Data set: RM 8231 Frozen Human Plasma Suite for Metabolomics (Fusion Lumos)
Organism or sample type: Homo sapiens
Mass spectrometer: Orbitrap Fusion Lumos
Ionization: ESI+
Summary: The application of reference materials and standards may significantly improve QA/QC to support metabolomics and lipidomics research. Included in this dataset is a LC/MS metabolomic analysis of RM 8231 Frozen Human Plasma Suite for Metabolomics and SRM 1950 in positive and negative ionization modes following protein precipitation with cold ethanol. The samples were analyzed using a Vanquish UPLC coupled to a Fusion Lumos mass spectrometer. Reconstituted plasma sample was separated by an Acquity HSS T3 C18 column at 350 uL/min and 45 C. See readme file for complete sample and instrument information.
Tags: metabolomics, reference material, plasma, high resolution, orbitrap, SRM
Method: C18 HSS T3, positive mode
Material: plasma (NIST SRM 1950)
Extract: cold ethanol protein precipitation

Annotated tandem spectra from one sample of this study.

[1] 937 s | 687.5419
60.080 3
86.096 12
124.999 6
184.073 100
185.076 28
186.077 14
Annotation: Fragments are those of a sphingomyelin. Mass fits SM 33:2;O2, C38H75N2O6P, as [M+H]+.
Assigned peaks: 86.096 C5H12N+ | 124.999 C2H6O4P+ | 184.073 C5H15NO4P+

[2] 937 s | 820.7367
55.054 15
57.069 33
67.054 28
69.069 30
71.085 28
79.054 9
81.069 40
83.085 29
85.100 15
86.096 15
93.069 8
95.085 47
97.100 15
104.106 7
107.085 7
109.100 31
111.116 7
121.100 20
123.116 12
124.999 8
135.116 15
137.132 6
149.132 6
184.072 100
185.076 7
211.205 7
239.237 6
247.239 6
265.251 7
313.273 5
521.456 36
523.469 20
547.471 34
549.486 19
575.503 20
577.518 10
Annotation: Formula only (level 4): ion C51H98NO6+; adduct uncertain.
Assigned peaks: 55.054 C4H7+ | 57.069 C4H9+ | 67.054 C5H7+ | 69.069 C5H9+ | 71.085 C5H11+ | 79.054 C6H7+ | 81.069 C6H9+ | 83.085 C6H11+ | 85.100 C6H13+ | 86.096 C5H12N+ | 93.069 C7H9+ | 95.085 C7H11+ | 97.100 C7H13+ | 104.106 C5H14NO+ | 107.085 C8H11+ | 109.100 C8H13+ | 111.116 C8H15+ | 121.100 C9H13+ | 123.116 C9H15+ | 135.116 C10H15+ | 137.132 C10H17+ | 149.132 C11H17+ | 184.072 C9H12O4+• | 211.205 C14H27O+ | 265.251 C18H33O+ | 523.469 C33H63O4+ | 549.486 C35H65O4+

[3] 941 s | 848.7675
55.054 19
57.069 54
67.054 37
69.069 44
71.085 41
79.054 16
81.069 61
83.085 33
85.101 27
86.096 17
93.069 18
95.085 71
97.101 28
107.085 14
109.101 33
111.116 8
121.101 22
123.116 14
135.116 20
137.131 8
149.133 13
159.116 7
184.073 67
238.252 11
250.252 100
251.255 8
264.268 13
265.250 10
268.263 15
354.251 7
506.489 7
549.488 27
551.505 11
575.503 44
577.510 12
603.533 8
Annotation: Precursor ion composition C53H102NO6+; no structure assigned.
Assigned peaks: 55.054 C4H7+ | 57.069 C4H9+ | 67.054 C5H7+ | 69.069 C5H9+ | 71.085 C5H11+ | 79.054 C6H7+ | 81.069 C6H9+ | 83.085 C6H11+ | 85.101 C6H13+ | 86.096 C5H12N+ | 93.069 C7H9+ | 95.085 C7H11+ | 97.101 C7H13+ | 107.085 C8H11+ | 109.101 C8H13+ | 111.116 C8H15+ | 121.101 C9H13+ | 123.116 C9H15+ | 135.116 C10H15+ | 137.131 C10H17+ | 159.116 C12H15+ | 184.073 C9H12O4+• | 238.252 C16H32N+ | 250.252 C17H32N+ | 264.268 C18H34N+ | 506.489 C33H64NO2+ | 603.533 C39H71O4+

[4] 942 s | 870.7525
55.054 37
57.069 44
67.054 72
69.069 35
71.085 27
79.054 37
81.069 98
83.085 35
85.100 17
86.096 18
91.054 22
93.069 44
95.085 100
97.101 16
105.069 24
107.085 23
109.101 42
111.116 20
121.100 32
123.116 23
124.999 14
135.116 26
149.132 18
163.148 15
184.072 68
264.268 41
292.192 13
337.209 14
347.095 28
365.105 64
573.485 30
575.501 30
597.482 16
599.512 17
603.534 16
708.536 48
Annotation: Level 4: C55H100NO6+.
Assigned peaks: 55.054 C4H7+ | 57.069 C4H9+ | 67.054 C5H7+ | 69.069 C5H9+ | 71.085 C5H11+ | 79.054 C6H7+ | 81.069 C6H9+ | 83.085 C6H11+ | 85.100 C6H13+ | 86.096 C5H12N+ | 91.054 C7H7+ | 93.069 C7H9+ | 95.085 C7H11+ | 97.101 C7H13+ | 105.069 C8H9+ | 107.085 C8H11+ | 109.101 C8H13+ | 111.116 C8H15+ | 121.100 C9H13+ | 123.116 C9H15+ | 135.116 C10H15+ | 149.132 C11H17+ | 163.148 C12H19+ | 184.072 C9H12O4+• | 264.268 C18H34N+ | 573.485 C37H65O4+ | 575.501 C37H67O4+ | 597.482 C39H65O4+

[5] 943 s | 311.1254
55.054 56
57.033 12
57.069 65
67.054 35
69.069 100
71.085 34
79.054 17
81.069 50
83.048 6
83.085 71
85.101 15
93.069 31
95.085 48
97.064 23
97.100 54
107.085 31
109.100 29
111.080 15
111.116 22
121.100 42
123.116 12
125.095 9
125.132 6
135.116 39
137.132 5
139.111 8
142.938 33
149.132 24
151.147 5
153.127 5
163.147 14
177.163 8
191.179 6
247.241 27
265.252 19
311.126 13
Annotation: Formula only (level 4): C17H20O4, [M+Na]+.
Assigned peaks: 55.054 C4H7+ | 57.033 C3H5O+ | 57.069 C4H9+ | 67.054 C5H7+ | 69.069 C5H9+ | 71.085 C5H11+ | 79.054 C6H7+ | 81.069 C6H9+ | 83.048 C5H7O+ | 83.085 C6H11+ | 85.101 C6H13+ | 93.069 C7H9+ | 95.085 C7H11+ | 97.064 C6H9O+ | 97.100 C7H13+ | 107.085 C8H11+ | 109.100 C8H13+ | 111.080 C7H11O+ | 111.116 C8H15+ | 121.100 C9H13+ | 123.116 C9H15+ | 125.095 C8H13O+ | 125.132 C9H17+ | 135.116 C10H15+ | 137.132 C10H17+ | 139.111 C9H15O+ | 149.132 C11H17+ | 153.127 C10H17O+ | 311.126 precursor

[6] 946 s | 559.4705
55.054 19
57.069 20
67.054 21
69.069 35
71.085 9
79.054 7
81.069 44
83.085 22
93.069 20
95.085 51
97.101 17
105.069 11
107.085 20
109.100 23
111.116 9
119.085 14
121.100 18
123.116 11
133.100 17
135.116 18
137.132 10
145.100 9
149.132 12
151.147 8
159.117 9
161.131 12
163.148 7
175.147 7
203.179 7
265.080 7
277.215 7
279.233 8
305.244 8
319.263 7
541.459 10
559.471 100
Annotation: Ion formula probably C36H63O4+.
Assigned peaks: 55.054 C4H7+ | 57.069 C4H9+ | 67.054 C5H7+ | 69.069 C5H9+ | 71.085 C5H11+ | 79.054 C6H7+ | 81.069 C6H9+ | 83.085 C6H11+ | 93.069 C7H9+ | 95.085 C7H11+ | 97.101 C7H13+ | 105.069 C8H9+ | 107.085 C8H11+ | 109.100 C8H13+ | 111.116 C8H15+ | 119.085 C9H11+ | 121.100 C9H13+ | 123.116 C9H15+ | 133.100 C10H13+ | 135.116 C10H15+ | 137.132 C10H17+ | 145.100 C11H13+ | 149.132 C11H17+ | 151.147 C11H19+ | 161.131 C12H17+ | 163.148 C12H19+ | 175.147 C13H19+ | 277.215 C18H29O2+ | 541.459 C36H61O3+ loss of H2O | 559.471 precursor

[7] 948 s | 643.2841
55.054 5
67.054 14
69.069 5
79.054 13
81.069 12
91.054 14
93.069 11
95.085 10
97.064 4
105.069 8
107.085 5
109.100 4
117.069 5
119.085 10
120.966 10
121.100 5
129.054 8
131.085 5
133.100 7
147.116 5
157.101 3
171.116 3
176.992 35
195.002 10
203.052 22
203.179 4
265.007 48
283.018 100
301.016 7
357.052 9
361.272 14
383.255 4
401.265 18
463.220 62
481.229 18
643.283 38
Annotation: Lipid LPI 20:4 (C29H49O12P, [M+Na]+); chains and positions are not fixed.
Assigned peaks: 55.054 C4H7+ | 67.054 C5H7+ | 69.069 C5H9+ | 79.054 C6H7+ | 81.069 C6H9+ | 91.054 C7H7+ | 93.069 C7H9+ | 95.085 C7H11+ | 97.064 C6H9O+ | 105.069 C8H9+ | 107.085 C8H11+ | 117.069 C9H9+ | 119.085 C9H11+ | 121.100 C9H13+ | 129.054 C6H9O3+ | 131.085 C10H11+ | 133.100 C10H13+ | 147.116 C11H15+ | 176.992 C3H7NaO5P+ | 195.002 C3H9NaO6P+ | 203.052 C6H12NaO6+ | 203.179 C15H23+ | 265.007 C6H11NaO8P+ | 283.018 C6H13NaO9P+ | 361.272 C23H37O3+ | 383.255 C25H35O3+ | 463.220 C23H37NaO6P+ | 481.229 C23H39NaO7P+ | 643.283 precursor

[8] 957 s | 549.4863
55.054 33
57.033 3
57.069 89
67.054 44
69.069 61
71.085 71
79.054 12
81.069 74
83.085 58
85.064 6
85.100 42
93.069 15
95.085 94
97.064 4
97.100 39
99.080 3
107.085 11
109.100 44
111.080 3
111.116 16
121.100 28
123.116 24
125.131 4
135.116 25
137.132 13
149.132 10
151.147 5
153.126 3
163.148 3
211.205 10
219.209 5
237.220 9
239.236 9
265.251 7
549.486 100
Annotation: Ion formula C35H65O4+; adduct and structure open.
Assigned peaks: 55.054 C4H7+ | 57.069 C4H9+ | 67.054 C5H7+ | 69.069 C5H9+ | 71.085 C5H11+ | 79.054 C6H7+ | 81.069 C6H9+ | 83.085 C6H11+ | 85.064 C5H9O+ | 85.100 C6H13+ | 93.069 C7H9+ | 95.085 C7H11+ | 97.064 C6H9O+ | 97.100 C7H13+ | 107.085 C8H11+ | 109.100 C8H13+ | 111.116 C8H15+ | 121.100 C9H13+ | 123.116 C9H15+ | 135.116 C10H15+ | 137.132 C10H17+ | 149.132 C11H17+ | 151.147 C11H19+ | 211.205 C14H27O+ | 219.209 C16H27+ | 237.220 C16H29O+ | 239.236 C16H31O+ | 265.251 C18H33O+ | 549.486 precursor

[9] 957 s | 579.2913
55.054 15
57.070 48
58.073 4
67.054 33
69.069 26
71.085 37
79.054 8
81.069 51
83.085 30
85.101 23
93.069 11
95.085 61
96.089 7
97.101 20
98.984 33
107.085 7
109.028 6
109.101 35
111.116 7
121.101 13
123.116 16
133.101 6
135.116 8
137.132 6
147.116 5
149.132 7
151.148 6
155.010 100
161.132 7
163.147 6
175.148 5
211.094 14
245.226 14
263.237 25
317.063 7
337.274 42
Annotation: Ion formula C27H48O11P+; adduct and structure open. Another ion of the same compound would help confirm this.
Assigned peaks: 55.054 C4H7+ | 57.070 C4H9+ | 67.054 C5H7+ | 69.069 C5H9+ | 71.085 C5H11+ | 79.054 C6H7+ | 81.069 C6H9+ | 83.085 C6H11+ | 85.101 C6H13+ | 93.069 C7H9+ | 95.085 C7H11+ | 97.101 C7H13+ | 98.984 H4O4P+ | 107.085 C8H11+ | 109.028 C6H5O2+ | 109.101 C8H13+ | 111.116 C8H15+ | 121.101 C9H13+ | 123.116 C9H15+ | 133.101 C10H13+ | 135.116 C10H15+ | 137.132 C10H17+ | 147.116 C11H15+ | 149.132 C11H17+ | 151.148 C11H19+ | 155.010 C3H8O5P+ | 161.132 C12H17+ | 163.147 C12H19+ | 175.148 C13H19+ | 317.063 C16H13O7+

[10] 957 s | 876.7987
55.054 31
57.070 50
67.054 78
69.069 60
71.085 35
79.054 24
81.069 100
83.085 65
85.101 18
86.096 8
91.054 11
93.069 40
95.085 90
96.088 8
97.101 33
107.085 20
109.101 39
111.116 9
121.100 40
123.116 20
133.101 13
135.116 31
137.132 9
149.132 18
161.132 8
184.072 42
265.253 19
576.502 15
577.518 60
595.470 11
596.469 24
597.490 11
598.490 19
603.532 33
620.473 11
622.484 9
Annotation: Level 3: TG 52:2 | C55H102O6 | [M+NH4]+. Only the total of carbons and double bonds is known.
Assigned peaks: 55.054 C4H7+ | 57.070 C4H9+ | 67.054 C5H7+ | 69.069 C5H9+ | 71.085 C5H11+ | 79.054 C6H7+ | 81.069 C6H9+ | 83.085 C6H11+ | 85.101 C6H13+ | 91.054 C7H7+ | 93.069 C7H9+ | 95.085 C7H11+ | 97.101 C7H13+ | 107.085 C8H11+ | 109.101 C8H13+ | 111.116 C8H15+ | 121.100 C9H13+ | 123.116 C9H15+ | 133.101 C10H13+ | 135.116 C10H15+ | 137.132 C10H17+ | 149.132 C11H17+ | 161.132 C12H17+ | 603.532 C39H71O4+

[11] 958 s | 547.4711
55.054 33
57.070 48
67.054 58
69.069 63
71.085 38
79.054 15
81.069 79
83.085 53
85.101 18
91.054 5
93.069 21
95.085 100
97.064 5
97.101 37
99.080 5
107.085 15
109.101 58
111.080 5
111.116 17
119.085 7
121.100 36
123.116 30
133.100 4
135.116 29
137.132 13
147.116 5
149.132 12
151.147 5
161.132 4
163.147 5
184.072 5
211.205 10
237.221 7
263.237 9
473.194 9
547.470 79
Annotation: Ion formula C35H63O4+; adduct and structure open.
Assigned peaks: 55.054 C4H7+ | 57.070 C4H9+ | 67.054 C5H7+ | 69.069 C5H9+ | 71.085 C5H11+ | 79.054 C6H7+ | 81.069 C6H9+ | 83.085 C6H11+ | 85.101 C6H13+ | 91.054 C7H7+ | 93.069 C7H9+ | 95.085 C7H11+ | 97.064 C6H9O+ | 97.101 C7H13+ | 99.080 C6H11O+ | 107.085 C8H11+ | 109.101 C8H13+ | 111.080 C7H11O+ | 111.116 C8H15+ | 119.085 C9H11+ | 121.100 C9H13+ | 123.116 C9H15+ | 133.100 C10H13+ | 135.116 C10H15+ | 137.132 C10H17+ | 147.116 C11H15+ | 149.132 C11H17+ | 151.147 C11H19+ | 161.132 C12H17+ | 163.147 C12H19+ | 211.205 C14H27O+ | 237.221 C16H29O+ | 547.470 precursor

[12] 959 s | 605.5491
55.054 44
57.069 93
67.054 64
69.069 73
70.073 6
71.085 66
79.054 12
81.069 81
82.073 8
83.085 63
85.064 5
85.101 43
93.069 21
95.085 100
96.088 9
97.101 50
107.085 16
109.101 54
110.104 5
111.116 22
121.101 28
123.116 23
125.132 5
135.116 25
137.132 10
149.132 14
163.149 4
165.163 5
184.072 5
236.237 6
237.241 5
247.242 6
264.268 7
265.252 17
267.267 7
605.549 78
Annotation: Likely formula C39H74O5 ([M+H-H2O]+, ion C39H73O4+). Likely class: Glycerolipids.
Assigned peaks: 55.054 C4H7+ | 57.069 C4H9+ | 67.054 C5H7+ | 69.069 C5H9+ | 71.085 C5H11+ | 79.054 C6H7+ | 81.069 C6H9+ | 83.085 C6H11+ | 85.064 C5H9O+ | 85.101 C6H13+ | 93.069 C7H9+ | 95.085 C7H11+ | 97.101 C7H13+ | 107.085 C8H11+ | 109.101 C8H13+ | 111.116 C8H15+ | 121.101 C9H13+ | 123.116 C9H15+ | 125.132 C9H17+ | 135.116 C10H15+ | 137.132 C10H17+ | 149.132 C11H17+ | 165.163 C12H21+ | 267.267 C18H35O+ | 605.549 precursor

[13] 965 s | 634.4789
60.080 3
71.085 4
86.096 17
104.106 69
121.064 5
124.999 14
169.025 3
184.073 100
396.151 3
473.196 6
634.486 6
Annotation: Likely formula C34H68NO7P ([M+H]+, ion C34H69NO7P+). Likely class: Glycerophospholipids.
Assigned peaks: 86.096 C5H12N+ | 104.106 C5H14NO+ | 121.064 C8H9O+ | 124.999 C2H6O4P+ | 184.073 C5H15NO4P+

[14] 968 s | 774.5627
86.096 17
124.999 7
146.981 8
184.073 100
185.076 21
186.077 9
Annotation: Ion formula C42H81NO9P+; adduct and structure open.
Assigned peaks: 86.096 C5H12N+ | 124.999 C2H6O4P+ | 184.073 C5H15NO4P+

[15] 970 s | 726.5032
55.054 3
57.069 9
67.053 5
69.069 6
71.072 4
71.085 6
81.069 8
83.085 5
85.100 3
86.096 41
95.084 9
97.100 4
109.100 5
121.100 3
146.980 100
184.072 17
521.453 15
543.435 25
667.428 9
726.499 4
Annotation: Lipid PC 30:1 (C38H74NO8P, [M+Na]+); chains and positions are not fixed.
Assigned peaks: 57.069 C4H9+ | 67.053 C5H7+ | 69.069 C5H9+ | 71.085 C5H11+ | 81.069 C6H9+ | 83.085 C6H11+ | 86.096 C5H12N+ | 95.084 C7H11+ | 97.100 C7H13+ | 109.100 C8H13+ | 146.980 C2H5NaO4P+ | 521.453 C33H61O4+ | 543.435 C33H60NaO4+ | 667.428 C35H65NaO8P+ loss of C3H9N | 726.499 precursor

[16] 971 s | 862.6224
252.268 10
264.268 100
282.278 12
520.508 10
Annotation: [M+H]+ of C46H87NO13. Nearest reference: Hex2Cer 18:1;O2/16:0; the fit is partial.
Assigned peaks: 252.268 C17H34N+ | 264.268 C18H34N+ | 282.278 C18H36NO+

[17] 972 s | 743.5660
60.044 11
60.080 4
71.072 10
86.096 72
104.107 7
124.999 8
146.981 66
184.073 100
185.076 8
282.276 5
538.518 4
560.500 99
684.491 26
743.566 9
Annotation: Ion formula C39H81N2NaO7P+; adduct and structure open.
Assigned peaks: 60.044 C2H6NO+ | 86.096 C5H12N+ | 104.107 C5H14NO+ | 146.981 C2H5NaO4P+ | 538.518 C34H68NO3+ | 684.491 C36H72NNaO7P+ loss of C3H9N | 743.566 precursor

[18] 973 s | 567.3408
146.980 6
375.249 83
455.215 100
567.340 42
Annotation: Likely formula C29H53O7P ([M+Na]+, ion C29H53NaO7P+). Another ion of the same compound would help confirm this.
Assigned peaks: 146.980 C2H5NaO4P+ | 375.249 C21H36NaO4+ | 455.215 C21H37NaO7P+ | 567.340 precursor
